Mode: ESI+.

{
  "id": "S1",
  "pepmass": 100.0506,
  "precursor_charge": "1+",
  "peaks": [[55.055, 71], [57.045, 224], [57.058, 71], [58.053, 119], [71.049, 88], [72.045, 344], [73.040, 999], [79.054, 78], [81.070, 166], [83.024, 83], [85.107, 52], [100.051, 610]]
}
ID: C3H6N3O+; most likely C3H5N3O as [M+H]+. No structure assigned. Elutes at 19 s.
Peaks: 100.051 C3H6N3O+ (precursor); 83.024 C3H3N2O+ (NH3 lost); 73.040 C2H5N2O+ (HCN lost); 57.045 C2H5N2+ (HNCO lost)

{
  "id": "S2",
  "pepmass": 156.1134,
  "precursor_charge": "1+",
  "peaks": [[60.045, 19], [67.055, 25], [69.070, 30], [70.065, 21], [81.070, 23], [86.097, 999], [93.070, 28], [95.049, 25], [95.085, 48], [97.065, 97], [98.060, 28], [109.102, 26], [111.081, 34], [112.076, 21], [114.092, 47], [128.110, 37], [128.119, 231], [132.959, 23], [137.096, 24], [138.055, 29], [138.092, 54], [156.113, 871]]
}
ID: C7H14N3O+; most likely C7H13N3O as [M+H]+. No structure assigned. Elutes at 58 s.
Peaks: 156.113 C7H14N3O+ (precursor); 128.119 C6H14N3+ (CO lost); 114.092 C6H12NO+ (CH2N2 lost); 97.065 C6H9O+ (CH5N3 lost); 86.097 C5H12N+ (C2H2N2O lost)
Possible structures for C7H13N3O [M+H]+ (probability): 2-amino-4,4-diethyl-1H-imidazol-5-one, CCC1(CC)N=C(N)NC1=O (0.18); 2-amino-4-butyl-1,4-dihydroimidazol-5-one, CCCCC1N=C(N)NC1=O (0.14); 2-amino-4-(2-methylpropyl)-1,4-dihydroimidazol-5-one, CC(C)CC1N=C(N)NC1=O (0.10); other (0.58)

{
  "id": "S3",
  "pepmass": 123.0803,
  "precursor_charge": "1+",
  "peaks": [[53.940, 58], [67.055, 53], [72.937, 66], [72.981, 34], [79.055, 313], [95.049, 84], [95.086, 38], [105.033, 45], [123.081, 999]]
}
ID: C8H11O+; most likely C8H10O as [M+H]+. No structure assigned. Elutes at 34 s.
Peaks: 123.081 C8H11O+ (precursor); 95.086 C7H11+ (CO lost); 95.049 C6H7O+ (C2H4 lost); 79.055 C6H7+ (C2H4O lost); 67.055 C5H7+ (C3H4O lost)

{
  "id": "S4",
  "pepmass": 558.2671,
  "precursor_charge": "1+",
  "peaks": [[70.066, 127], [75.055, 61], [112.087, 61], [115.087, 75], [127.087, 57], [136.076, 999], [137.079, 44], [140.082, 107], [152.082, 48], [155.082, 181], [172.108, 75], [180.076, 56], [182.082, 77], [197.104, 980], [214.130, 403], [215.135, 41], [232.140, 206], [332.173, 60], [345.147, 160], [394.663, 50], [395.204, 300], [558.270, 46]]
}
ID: C26H36N7O7+; most likely C26H35N7O7 as [M+H]+. No structure assigned. Elutes at 64 s.
Peaks: 558.270 C26H36N7O7+ (precursor); 395.204 C17H27N6O5+; 345.147 C21H19N3O2+•; 332.173 C16H22N5O3+; 214.130 C8H16N5O2+; 197.104 C8H13N4O2+; 182.082 C9H12NO3+; 180.076 C8H10N3O2+; 172.108 C7H14N3O2+; 155.082 C7H11N2O2+; 152.082 C7H10N3O+; 140.082 C6H10N3O+; 136.076 C8H10NO+; 127.087 C6H11N2O+; 115.087 C5H11N2O+; 112.087 C5H10N3+; 75.055 C2H7N2O+; 70.066 C4H8N+
Possible structures for C26H35N7O7 [M+H]+ (probability): N=C(N)NCCCC(NC(=O)CN)C(=O)NC(Cc1ccc(O)cc1)C(=O)NC(Cc1ccc(O)cc1)C(=O)O (in silico) (0.13); other (0.87)

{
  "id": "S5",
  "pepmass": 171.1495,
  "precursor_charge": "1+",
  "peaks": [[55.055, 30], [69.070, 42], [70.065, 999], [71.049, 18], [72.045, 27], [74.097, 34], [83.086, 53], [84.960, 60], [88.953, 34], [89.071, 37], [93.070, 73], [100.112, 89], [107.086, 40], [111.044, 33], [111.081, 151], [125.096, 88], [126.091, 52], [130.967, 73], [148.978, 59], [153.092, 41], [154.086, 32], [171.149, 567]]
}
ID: C9H19N2O+; most likely C9H18N2O as [M+H]+. No structure assigned. Class: Carboxylic acids and derivatives. Elutes at 50 s.
Peaks: 171.149 C9H19N2O+ (precursor); 126.091 C7H12NO+ (C2H7N lost); 125.096 C8H13O+ (CH6N2 lost); 111.081 C7H11O+ (C2H8N2 lost); 107.086 C8H11+ (CH8N2O lost); 100.112 C6H14N+ (C3H5NO lost); 93.070 C7H9+ (C2H10N2O lost); 83.086 C6H11+ (C3H8N2O lost); 70.065 C4H8N+; 69.070 C5H9+

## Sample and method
Source: Homo sapiens
Instrument: Q Exactive
Sample metadata: treatment: no bleaching (control); material: tooth crown (enamel and dentin); method: C18 LC-MS/MS positive mode DDA, Q Exactive
Dataset: phase 3 300 human teeth samples
